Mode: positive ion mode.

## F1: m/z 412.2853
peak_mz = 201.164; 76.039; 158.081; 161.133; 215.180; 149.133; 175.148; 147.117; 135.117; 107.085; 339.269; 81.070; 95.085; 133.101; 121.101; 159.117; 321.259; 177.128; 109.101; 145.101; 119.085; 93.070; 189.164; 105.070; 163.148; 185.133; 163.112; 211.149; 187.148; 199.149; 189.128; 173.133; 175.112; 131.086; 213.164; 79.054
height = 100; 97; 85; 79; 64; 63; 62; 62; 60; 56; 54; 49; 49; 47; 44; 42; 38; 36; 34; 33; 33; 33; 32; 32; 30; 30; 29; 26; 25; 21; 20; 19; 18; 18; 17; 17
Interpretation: Ion formula C26H38NO3+; adduct and structure open. Likely class: Steroids and steroid derivatives. May be an in-source fragment. tR 510 s.
Peaks: m/z 76.039 C2H6NO2+; m/z 79.054 C6H7+; m/z 81.070 C6H9+; m/z 93.070 C7H9+; m/z 95.085 C7H11+; m/z 105.070 C8H9+; m/z 107.085 C8H11+; m/z 109.101 C8H13+; m/z 119.085 C9H11+; m/z 121.101 C9H13+; m/z 131.086 C10H11+; m/z 133.101 C10H13+; m/z 135.117 C10H15+; m/z 145.101 C11H13+; m/z 147.117 C11H15+; m/z 149.133 C11H17+; m/z 158.081 C7H12NO3+; m/z 159.117 C12H15+; m/z 161.133 C12H17+; m/z 163.112 C11H15O+; m/z 163.148 C12H19+; m/z 173.133 C13H17+; m/z 175.112 C12H15O+; m/z 175.148 C13H19+; m/z 177.128 C12H17O+; m/z 185.133 C14H17+; m/z 187.148 C14H19+; m/z 189.128 C13H17O+; m/z 189.164 C14H21+; m/z 199.149 C15H19+; m/z 201.164 C15H21+; m/z 211.149 C16H19+; m/z 213.164 C16H21+ loss of C10H17NO3; m/z 215.180 C16H23+ loss of C10H15NO3; m/z 321.259 C24H33+ loss of C2H5NO3; m/z 339.269 C24H35O+ loss of C2H3NO2

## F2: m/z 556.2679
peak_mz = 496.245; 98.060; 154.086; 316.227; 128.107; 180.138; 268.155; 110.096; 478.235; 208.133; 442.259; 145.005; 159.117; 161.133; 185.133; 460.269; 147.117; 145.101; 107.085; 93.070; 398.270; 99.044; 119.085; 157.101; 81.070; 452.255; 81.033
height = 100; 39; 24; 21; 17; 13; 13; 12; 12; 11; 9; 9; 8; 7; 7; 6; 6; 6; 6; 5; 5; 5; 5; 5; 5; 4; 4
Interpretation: Ion C28H43ClNO8+, likely [M+H]+ of C28H42ClNO8; structure open. tR 511 s.
Peaks: m/z 81.033 C5H5O+; m/z 81.070 C6H9+; m/z 93.070 C7H9+; m/z 98.060 C5H8NO+; m/z 99.044 C5H7O2+; m/z 107.085 C8H11+; m/z 110.096 C7H12N+; m/z 119.085 C9H11+; m/z 128.107 C7H14NO+; m/z 145.005 C6H6ClO2+; m/z 145.101 C11H13+; m/z 147.117 C11H15+; m/z 154.086 C8H12NO2+; m/z 157.101 C12H13+; m/z 159.117 C12H15+; m/z 161.133 C12H17+; m/z 180.138 C11H18NO+; m/z 185.133 C14H17+; m/z 208.133 C12H18NO2+; m/z 268.155 C14H22NO4+; m/z 316.227 C20H30NO2+; m/z 398.270 C25H36NO3+ loss of C3H7ClO5; m/z 442.259 C26H36NO5+ loss of C2H7ClO3; m/z 452.255 C25H39ClNO4+ loss of C3H4O4; m/z 460.269 C26H38NO6+ loss of C2H5ClO2; m/z 478.235 C26H37ClNO5+ loss of C2H6O3; m/z 496.245 C26H39ClNO6+ loss of C2H4O2
Possible structures for C28H42ClNO8 [M+H]+ (probability): 18% Spliceostatin F, CC(=O)OC(C)C=CC(=O)NC1CC(C)C(CC=C(C)C=CC2CC(O)(CCl)CC(CC(=O)O)O2)OC1C; 82% something else

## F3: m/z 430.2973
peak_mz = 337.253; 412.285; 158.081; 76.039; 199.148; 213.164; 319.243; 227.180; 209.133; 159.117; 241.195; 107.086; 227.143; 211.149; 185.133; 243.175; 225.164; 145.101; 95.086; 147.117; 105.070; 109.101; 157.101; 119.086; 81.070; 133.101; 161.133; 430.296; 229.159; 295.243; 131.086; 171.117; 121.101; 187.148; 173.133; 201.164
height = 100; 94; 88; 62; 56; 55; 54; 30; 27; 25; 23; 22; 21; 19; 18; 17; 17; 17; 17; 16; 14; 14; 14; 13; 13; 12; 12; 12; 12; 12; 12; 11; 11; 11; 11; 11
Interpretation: Ion formula C26H40NO4+; adduct and structure open. Likely class: Steroids and steroid derivatives. tR 511 s.
Peaks: m/z 76.039 C2H6NO2+; m/z 81.070 C6H9+; m/z 95.086 C7H11+; m/z 105.070 C8H9+; m/z 107.086 C8H11+; m/z 109.101 C8H13+; m/z 119.086 C9H11+; m/z 121.101 C9H13+; m/z 131.086 C10H11+; m/z 133.101 C10H13+; m/z 145.101 C11H13+; m/z 147.117 C11H15+; m/z 157.101 C12H13+; m/z 158.081 C7H12NO3+; m/z 159.117 C12H15+; m/z 161.133 C12H17+; m/z 171.117 C13H15+; m/z 173.133 C13H17+; m/z 185.133 C14H17+; m/z 187.148 C14H19+; m/z 199.148 C15H19+; m/z 201.164 C15H21+; m/z 209.133 C16H17+; m/z 211.149 C16H19+; m/z 213.164 C16H21+; m/z 225.164 C17H21+; m/z 227.143 C16H19O+; m/z 227.180 C17H23+; m/z 229.159 C16H21O+; m/z 241.195 C18H25+ loss of C8H15NO4; m/z 243.175 C17H23O+ loss of C9H17NO3; m/z 295.243 C22H31+ loss of C4H9NO4; m/z 319.243 C24H31+ loss of C2H9NO4; m/z 337.253 C24H33O+ loss of C2H7NO3; m/z 412.285 C26H38NO3+ loss of H2O; m/z 430.296 precursor

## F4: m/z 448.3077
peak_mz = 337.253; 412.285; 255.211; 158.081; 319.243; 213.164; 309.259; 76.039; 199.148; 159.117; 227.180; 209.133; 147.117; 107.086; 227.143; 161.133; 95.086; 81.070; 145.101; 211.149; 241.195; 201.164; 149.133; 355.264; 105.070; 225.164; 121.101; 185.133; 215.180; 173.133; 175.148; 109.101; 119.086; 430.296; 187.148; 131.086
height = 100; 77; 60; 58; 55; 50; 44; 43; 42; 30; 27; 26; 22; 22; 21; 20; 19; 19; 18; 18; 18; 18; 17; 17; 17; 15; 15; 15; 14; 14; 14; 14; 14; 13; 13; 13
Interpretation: Ion formula C26H42NO5+; adduct and structure open. Likely class: Steroids and steroid derivatives. tR 511 s.
Peaks: m/z 76.039 C2H6NO2+; m/z 81.070 C6H9+; m/z 95.086 C7H11+; m/z 105.070 C8H9+; m/z 107.086 C8H11+; m/z 109.101 C8H13+; m/z 119.086 C9H11+; m/z 121.101 C9H13+; m/z 131.086 C10H11+; m/z 145.101 C11H13+; m/z 147.117 C11H15+; m/z 149.133 C11H17+; m/z 158.081 C7H12NO3+; m/z 159.117 C12H15+; m/z 161.133 C12H17+; m/z 173.133 C13H17+; m/z 175.148 C13H19+; m/z 185.133 C14H17+; m/z 187.148 C14H19+; m/z 199.148 C15H19+; m/z 201.164 C15H21+; m/z 209.133 C16H17+; m/z 211.149 C16H19+; m/z 213.164 C16H21+; m/z 215.180 C16H23+; m/z 225.164 C17H21+; m/z 227.143 C16H19O+; m/z 227.180 C17H23+; m/z 241.195 C18H25+; m/z 255.211 C19H27+ loss of C7H15NO5; m/z 309.259 C23H33+ loss of C3H9NO5; m/z 319.243 C24H31+ loss of C2H11NO5; m/z 337.253 C24H33O+ loss of C2H9NO4; m/z 355.264 C24H35O2+ loss of C2H7NO3; m/z 412.285 C26H38NO3+ loss of 2 H2O; m/z 430.296 C26H40NO4+ loss of H2O

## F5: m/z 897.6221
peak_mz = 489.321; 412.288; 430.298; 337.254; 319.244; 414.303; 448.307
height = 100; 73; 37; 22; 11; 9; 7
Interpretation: Ion formula C52H85N2O10+; adduct and structure open. Another ion of the same compound would help confirm this. tR 513 s.
Peaks: m/z 412.288 C29H36N2+•; m/z 430.298 C29H38N2O+•; m/z 448.307 C26H42NO5+; m/z 489.321 C29H45O6+

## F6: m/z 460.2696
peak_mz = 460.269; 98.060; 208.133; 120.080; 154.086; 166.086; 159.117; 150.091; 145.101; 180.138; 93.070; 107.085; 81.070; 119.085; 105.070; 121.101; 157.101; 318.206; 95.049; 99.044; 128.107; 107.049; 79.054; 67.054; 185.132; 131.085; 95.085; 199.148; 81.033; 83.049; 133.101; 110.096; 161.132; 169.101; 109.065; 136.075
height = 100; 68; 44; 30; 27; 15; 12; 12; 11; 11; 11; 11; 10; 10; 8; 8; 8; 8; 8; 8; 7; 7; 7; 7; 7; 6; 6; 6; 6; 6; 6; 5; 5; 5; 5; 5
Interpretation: Ion formula C26H38NO6+; adduct and structure open. May be an in-source fragment. tR 515 s.
Peaks: m/z 67.054 C5H7+; m/z 79.054 C6H7+; m/z 81.033 C5H5O+; m/z 81.070 C6H9+; m/z 83.049 C5H7O+; m/z 93.070 C7H9+; m/z 95.049 C6H7O+; m/z 95.085 C7H11+; m/z 98.060 C5H8NO+; m/z 99.044 C5H7O2+; m/z 105.070 C8H9+; m/z 107.049 C7H7O+; m/z 107.085 C8H11+; m/z 109.065 C7H9O+; m/z 110.096 C7H12N+; m/z 119.085 C9H11+; m/z 120.080 C8H10N+; m/z 121.101 C9H13+; m/z 128.107 C7H14NO+; m/z 131.085 C10H11+; m/z 133.101 C10H13+; m/z 136.075 C8H10NO+; m/z 145.101 C11H13+; m/z 150.091 C9H12NO+; m/z 154.086 C8H12NO2+; m/z 157.101 C12H13+; m/z 159.117 C12H15+; m/z 161.132 C12H17+; m/z 166.086 C9H12NO2+; m/z 169.101 C13H13+; m/z 180.138 C11H18NO+; m/z 185.132 C14H17+; m/z 199.148 C15H19+; m/z 208.133 C12H18NO2+; m/z 318.206 C19H28NO3+ loss of C7H10O3; m/z 460.269 precursor

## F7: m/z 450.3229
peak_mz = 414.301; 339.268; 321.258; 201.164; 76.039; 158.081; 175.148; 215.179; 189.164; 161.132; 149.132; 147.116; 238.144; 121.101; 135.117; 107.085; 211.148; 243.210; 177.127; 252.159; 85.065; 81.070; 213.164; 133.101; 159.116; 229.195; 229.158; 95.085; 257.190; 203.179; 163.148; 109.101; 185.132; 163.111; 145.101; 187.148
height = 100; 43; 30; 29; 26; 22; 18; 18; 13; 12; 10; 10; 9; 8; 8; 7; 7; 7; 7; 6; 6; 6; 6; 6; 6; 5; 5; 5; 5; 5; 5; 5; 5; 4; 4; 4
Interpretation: Glycoursodeoxycholic acid, C26H43NO5, [M+H]+, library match (level 2). SMILES CC(CCC(=O)NCC(=O)O)C1CCC2C3C(O)CC4CC(O)CCC4(C)C3CCC12C. Compound class: Lipids and lipid-like molecules / Steroids and steroid derivatives. tR 516 s.
Peaks: m/z 76.039 C2H6NO2+; m/z 81.070 C6H9+; m/z 85.065 C5H9O+; m/z 95.085 C7H11+; m/z 107.085 C8H11+; m/z 109.101 C8H13+; m/z 121.101 C9H13+; m/z 133.101 C10H13+; m/z 135.117 C10H15+; m/z 145.101 C11H13+; m/z 147.116 C11H15+; m/z 149.132 C11H17+; m/z 158.081 C7H12NO3+ (piece *C(C)CCC(=O)NCC(=O)O); m/z 159.116 C12H15+; m/z 161.132 C12H17+; m/z 163.111 C11H15O+; m/z 163.148 C12H19+; m/z 175.148 C13H19+; m/z 177.127 C12H17O+; m/z 185.132 C14H17+; m/z 187.148 C14H19+; m/z 189.164 C14H21+; m/z 201.164 C15H21+; m/z 203.179 C15H23+; m/z 211.148 C16H19+; m/z 213.164 C16H21+; m/z 215.179 C16H23+; m/z 229.158 C16H21O+; m/z 229.195 C17H25+; m/z 238.144 C13H20NO3+; m/z 243.210 C18H27+; m/z 252.159 C14H22NO3+ loss of C12H22O2; m/z 257.190 C18H25O+ loss of C8H19NO4; m/z 321.258 C24H33+ loss of C2H11NO5; m/z 339.268 C24H35O+ loss of C2H9NO4; m/z 414.301 C26H40NO3+ loss of 2 H2O

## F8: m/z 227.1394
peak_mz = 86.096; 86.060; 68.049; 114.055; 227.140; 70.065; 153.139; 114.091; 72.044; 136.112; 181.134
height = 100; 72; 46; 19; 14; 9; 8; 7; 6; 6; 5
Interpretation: C11H18N2O3, seen as [M+H]+. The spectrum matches cyclo(L-Leu-L-4-Hyp), CC(C)CC1NC(=O)C2CC(O)CN2C1=O (MSI level 2). A positional isomer or stereoisomer could give the same spectrum. tR 519 s.
Peaks: m/z 68.049 C4H6N+ loss of C7H13NO3; m/z 70.065 C4H8N+ loss of C7H11NO3; m/z 72.044 C3H6NO+ loss of C8H13NO2; m/z 86.060 C4H8NO+ loss of C7H11NO2; m/z 86.096 C5H12N+ loss of C6H7NO3; m/z 114.055 C5H8NO2+ loss of C6H11NO; m/z 114.091 C6H12NO+ loss of C5H7NO2; m/z 136.112 C9H14N+ loss of C2H5NO3; m/z 153.139 C9H17N2+ loss of C2H2O3; m/z 181.134 C10H17N2O+ loss of CH2O2; m/z 227.140 precursor

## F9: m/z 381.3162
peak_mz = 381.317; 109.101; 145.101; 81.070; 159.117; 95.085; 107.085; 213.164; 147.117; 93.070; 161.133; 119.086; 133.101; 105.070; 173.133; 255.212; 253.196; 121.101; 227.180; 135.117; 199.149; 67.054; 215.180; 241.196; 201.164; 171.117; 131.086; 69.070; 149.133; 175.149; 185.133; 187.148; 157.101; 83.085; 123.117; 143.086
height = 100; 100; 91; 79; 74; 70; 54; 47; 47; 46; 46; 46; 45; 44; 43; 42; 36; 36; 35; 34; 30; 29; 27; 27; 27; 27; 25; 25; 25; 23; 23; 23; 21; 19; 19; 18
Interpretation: Ion formula C27H41O+; adduct and structure open. Likely class: Steroids and steroid derivatives. tR 521 s.
Peaks: m/z 67.054 C5H7+; m/z 69.070 C5H9+; m/z 81.070 C6H9+; m/z 83.085 C6H11+; m/z 93.070 C7H9+; m/z 95.085 C7H11+; m/z 105.070 C8H9+; m/z 107.085 C8H11+; m/z 109.101 C8H13+; m/z 119.086 C9H11+; m/z 121.101 C9H13+; m/z 123.117 C9H15+; m/z 131.086 C10H11+; m/z 133.101 C10H13+; m/z 135.117 C10H15+; m/z 143.086 C11H11+; m/z 145.101 C11H13+; m/z 147.117 C11H15+; m/z 149.133 C11H17+; m/z 157.101 C12H13+; m/z 159.117 C12H15+; m/z 161.133 C12H17+; m/z 171.117 C13H15+; m/z 173.133 C13H17+; m/z 175.149 C13H19+; m/z 185.133 C14H17+ loss of C13H24O; m/z 187.148 C14H19+ loss of C13H22O; m/z 199.149 C15H19+ loss of C12H22O; m/z 201.164 C15H21+ loss of C12H20O; m/z 213.164 C16H21+ loss of C11H20O; m/z 215.180 C16H23+ loss of C11H18O; m/z 227.180 C17H23+ loss of C10H18O; m/z 241.196 C18H25+ loss of C9H16O; m/z 253.196 C19H25+ loss of C8H16O; m/z 255.212 C19H27+ loss of C8H14O; m/z 381.317 precursor

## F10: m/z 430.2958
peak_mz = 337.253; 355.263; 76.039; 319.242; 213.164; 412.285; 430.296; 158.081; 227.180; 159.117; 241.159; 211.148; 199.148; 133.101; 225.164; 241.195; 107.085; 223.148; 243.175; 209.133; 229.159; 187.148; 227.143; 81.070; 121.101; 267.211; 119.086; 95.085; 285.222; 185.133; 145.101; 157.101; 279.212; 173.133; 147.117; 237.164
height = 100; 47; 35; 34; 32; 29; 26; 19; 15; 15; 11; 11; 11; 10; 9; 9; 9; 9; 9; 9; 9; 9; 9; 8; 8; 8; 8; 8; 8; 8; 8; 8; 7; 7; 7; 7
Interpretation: Ion formula C26H40NO4+; adduct and structure open. Likely class: Steroids and steroid derivatives. tR 524 s.
Peaks: m/z 76.039 C2H6NO2+; m/z 81.070 C6H9+; m/z 95.085 C7H11+; m/z 107.085 C8H11+; m/z 119.086 C9H11+; m/z 121.101 C9H13+; m/z 133.101 C10H13+; m/z 145.101 C11H13+; m/z 147.117 C11H15+; m/z 157.101 C12H13+; m/z 158.081 C7H12NO3+; m/z 159.117 C12H15+; m/z 173.133 C13H17+; m/z 185.133 C14H17+; m/z 187.148 C14H19+; m/z 199.148 C15H19+; m/z 209.133 C16H17+; m/z 211.148 C16H19+; m/z 213.164 C16H21+; m/z 223.148 C17H19+; m/z 225.164 C17H21+; m/z 227.143 C16H19O+; m/z 227.180 C17H23+; m/z 229.159 C16H21O+; m/z 237.164 C18H21+ loss of C8H19NO4; m/z 241.159 C17H21O+ loss of C9H19NO3; m/z 241.195 C18H25+ loss of C8H15NO4; m/z 243.175 C17H23O+ loss of C9H17NO3; m/z 267.211 C20H27+ loss of C6H13NO4; m/z 279.212 C21H27+ loss of C5H13NO4; m/z 285.222 C20H29O+ loss of C6H11NO3; m/z 319.242 C24H31+ loss of C2H9NO4; m/z 337.253 C24H33O+ loss of C2H7NO3; m/z 355.263 C24H35O2+ loss of C2H5NO2; m/z 412.285 C26H38NO3+ loss of H2O; m/z 430.296 precursor

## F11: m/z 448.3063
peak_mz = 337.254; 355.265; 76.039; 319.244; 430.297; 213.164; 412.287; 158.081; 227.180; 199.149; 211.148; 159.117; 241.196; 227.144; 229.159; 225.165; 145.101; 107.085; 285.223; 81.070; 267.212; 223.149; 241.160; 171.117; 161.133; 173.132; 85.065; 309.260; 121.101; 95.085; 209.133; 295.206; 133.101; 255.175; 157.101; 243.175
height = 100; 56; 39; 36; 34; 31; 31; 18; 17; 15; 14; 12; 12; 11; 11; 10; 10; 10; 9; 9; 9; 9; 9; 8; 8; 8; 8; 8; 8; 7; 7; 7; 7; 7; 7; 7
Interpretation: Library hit: glycocholic acid; C26H43NO6; [M+H-H2O]+; CC(CCC(=O)NCC(=O)O)C1CCC2C3C(O)CC4CC(O)CCC4(C)C3CC(O)C12C. The spectrum does not separate it from glycohyocholic acid (CC(CCC(=O)NCC(=O)O)C1CCC2C3C(O)C(O)C4CC(O)CCC4(C)C3CCC12C). tR 524 s.
Peaks: m/z 76.039 C2H6NO2+; m/z 81.070 C6H9+; m/z 85.065 C5H9O+; m/z 95.085 C7H11+; m/z 107.085 C8H11+; m/z 121.101 C9H13+; m/z 133.101 C10H13+; m/z 145.101 C11H13+; m/z 157.101 C12H13+; m/z 158.081 C7H12NO3+; m/z 159.117 C12H15+; m/z 161.133 C12H17+; m/z 171.117 C13H15+; m/z 173.132 C13H17+; m/z 199.149 C15H19+; m/z 209.133 C16H17+; m/z 211.148 C16H19+; m/z 213.164 C16H21+; m/z 223.149 C17H19+; m/z 225.165 C17H21+; m/z 227.144 C16H19O+; m/z 227.180 C17H23+; m/z 229.159 C16H21O+; m/z 241.196 C18H25+; m/z 337.254 C24H33O+ loss of C2H9NO4; m/z 355.265 C24H35O2+ loss of C2H7NO3

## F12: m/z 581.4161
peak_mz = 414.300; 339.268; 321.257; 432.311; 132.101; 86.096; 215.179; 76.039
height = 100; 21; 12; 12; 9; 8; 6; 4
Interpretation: Unknown. tR 525 s.

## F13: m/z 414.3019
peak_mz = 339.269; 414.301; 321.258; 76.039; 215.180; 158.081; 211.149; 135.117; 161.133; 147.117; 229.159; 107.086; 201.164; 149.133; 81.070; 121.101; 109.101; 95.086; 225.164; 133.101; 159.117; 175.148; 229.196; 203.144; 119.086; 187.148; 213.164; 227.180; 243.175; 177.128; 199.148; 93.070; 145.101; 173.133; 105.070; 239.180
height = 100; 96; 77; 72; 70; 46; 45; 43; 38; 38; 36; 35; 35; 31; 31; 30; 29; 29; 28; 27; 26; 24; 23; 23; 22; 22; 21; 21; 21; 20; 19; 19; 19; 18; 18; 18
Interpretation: Ion formula C26H40NO3+; adduct and structure open. Likely class: Steroids and steroid derivatives. May be an in-source fragment. tR 526 s.
Peaks: m/z 76.039 C2H6NO2+; m/z 81.070 C6H9+; m/z 93.070 C7H9+; m/z 95.086 C7H11+; m/z 105.070 C8H9+; m/z 107.086 C8H11+; m/z 109.101 C8H13+; m/z 119.086 C9H11+; m/z 121.101 C9H13+; m/z 133.101 C10H13+; m/z 135.117 C10H15+; m/z 145.101 C11H13+; m/z 147.117 C11H15+; m/z 149.133 C11H17+; m/z 158.081 C7H12NO3+; m/z 159.117 C12H15+; m/z 161.133 C12H17+; m/z 173.133 C13H17+; m/z 175.148 C13H19+; m/z 177.128 C12H17O+; m/z 187.148 C14H19+; m/z 199.148 C15H19+; m/z 201.164 C15H21+; m/z 203.144 C14H19O+; m/z 211.149 C16H19+; m/z 213.164 C16H21+; m/z 215.180 C16H23+ loss of C10H17NO3; m/z 225.164 C17H21+ loss of C9H19NO3; m/z 227.180 C17H23+ loss of C9H17NO3; m/z 229.159 C16H21O+ loss of C10H19NO2; m/z 229.196 C17H25+ loss of C9H15NO3; m/z 239.180 C18H23+ loss of C8H17NO3; m/z 243.175 C17H23O+ loss of C9H17NO2; m/z 321.258 C24H33+ loss of C2H7NO3; m/z 339.269 C24H35O+ loss of C2H5NO2; m/z 414.301 precursor

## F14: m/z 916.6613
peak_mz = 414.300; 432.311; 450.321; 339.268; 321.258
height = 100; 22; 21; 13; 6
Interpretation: Ion formula C52H90N3O10+; adduct and structure open. Another ion of the same compound would help confirm this. tR 526 s.
Peaks: m/z 321.258 C24H33+; m/z 339.268 C24H35O+; m/z 414.300 C26H40NO3+; m/z 432.311 C26H42NO4+; m/z 450.321 C26H44NO5+

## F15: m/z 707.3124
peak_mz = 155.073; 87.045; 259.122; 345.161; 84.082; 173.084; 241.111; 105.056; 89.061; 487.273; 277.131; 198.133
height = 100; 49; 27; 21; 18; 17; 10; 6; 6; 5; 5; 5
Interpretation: Unassigned. tR 528 s.

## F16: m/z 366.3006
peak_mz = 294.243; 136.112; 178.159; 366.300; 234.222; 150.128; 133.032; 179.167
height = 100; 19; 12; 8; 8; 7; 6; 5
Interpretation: Ion formula C22H40NO3+; adduct and structure open. tR 530 s.
Peaks: m/z 136.112 C9H14N+; m/z 150.128 C10H16N+; m/z 178.159 C12H20N+ loss of C10H20O3; m/z 234.222 C16H28N+ loss of C6H12O3; m/z 294.243 C18H32NO2+ loss of C4H8O; m/z 366.300 precursor

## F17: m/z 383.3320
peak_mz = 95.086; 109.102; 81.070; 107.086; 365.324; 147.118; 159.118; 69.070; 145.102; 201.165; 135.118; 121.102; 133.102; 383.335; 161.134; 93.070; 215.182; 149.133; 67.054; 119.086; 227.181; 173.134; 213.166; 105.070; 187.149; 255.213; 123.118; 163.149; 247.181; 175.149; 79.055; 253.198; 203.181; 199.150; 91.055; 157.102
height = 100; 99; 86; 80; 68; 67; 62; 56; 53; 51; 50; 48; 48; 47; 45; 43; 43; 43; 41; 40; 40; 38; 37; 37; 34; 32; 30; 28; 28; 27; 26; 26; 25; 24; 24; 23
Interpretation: Ion formula C27H43O+; adduct and structure open. tR 533 s.
Peaks: m/z 67.054 C5H7+; m/z 69.070 C5H9+; m/z 79.055 C6H7+; m/z 81.070 C6H9+; m/z 91.055 C7H7+; m/z 93.070 C7H9+; m/z 95.086 C7H11+; m/z 105.070 C8H9+; m/z 107.086 C8H11+; m/z 109.102 C8H13+; m/z 119.086 C9H11+; m/z 121.102 C9H13+; m/z 123.118 C9H15+; m/z 133.102 C10H13+; m/z 135.118 C10H15+; m/z 145.102 C11H13+; m/z 147.118 C11H15+; m/z 149.133 C11H17+; m/z 159.118 C12H15+; m/z 383.335 precursor

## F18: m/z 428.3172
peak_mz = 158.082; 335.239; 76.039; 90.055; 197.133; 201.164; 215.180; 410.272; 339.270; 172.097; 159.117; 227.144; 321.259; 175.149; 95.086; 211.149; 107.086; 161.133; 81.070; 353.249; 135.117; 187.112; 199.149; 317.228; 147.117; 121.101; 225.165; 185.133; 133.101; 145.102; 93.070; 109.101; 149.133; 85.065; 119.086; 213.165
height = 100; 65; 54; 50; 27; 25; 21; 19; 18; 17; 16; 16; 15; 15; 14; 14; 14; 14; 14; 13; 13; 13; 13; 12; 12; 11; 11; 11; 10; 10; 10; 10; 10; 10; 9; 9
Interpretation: Ion formula C27H42NO3+; adduct and structure open. tR 535 s.
Peaks: m/z 76.039 C2H6NO2+; m/z 81.070 C6H9+; m/z 85.065 C5H9O+; m/z 90.055 C3H8NO2+; m/z 93.070 C7H9+; m/z 95.086 C7H11+; m/z 107.086 C8H11+; m/z 109.101 C8H13+; m/z 119.086 C9H11+; m/z 121.101 C9H13+; m/z 133.101 C10H13+; m/z 135.117 C10H15+; m/z 145.102 C11H13+; m/z 147.117 C11H15+; m/z 149.133 C11H17+; m/z 158.082 C7H12NO3+; m/z 159.117 C12H15+; m/z 161.133 C12H17+; m/z 172.097 C8H14NO3+; m/z 175.149 C13H19+; m/z 185.133 C14H17+; m/z 187.112 C13H15O+; m/z 197.133 C15H17+; m/z 199.149 C15H19+; m/z 201.164 C15H21+; m/z 211.149 C16H19+; m/z 213.165 C16H21+; m/z 215.180 C16H23+; m/z 225.165 C17H21+; m/z 227.144 C16H19O+; m/z 353.249 C24H33O2+ loss of C3H9NO

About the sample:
Species: Burkholderia
Acquired on: Orbitrap ID-X
Preparation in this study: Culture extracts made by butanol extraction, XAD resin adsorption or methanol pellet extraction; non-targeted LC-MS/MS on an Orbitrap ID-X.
Extract: butanol
Method: Orbitrap ID-X LC-MS/MS
Medium: 2S4G
Dataset: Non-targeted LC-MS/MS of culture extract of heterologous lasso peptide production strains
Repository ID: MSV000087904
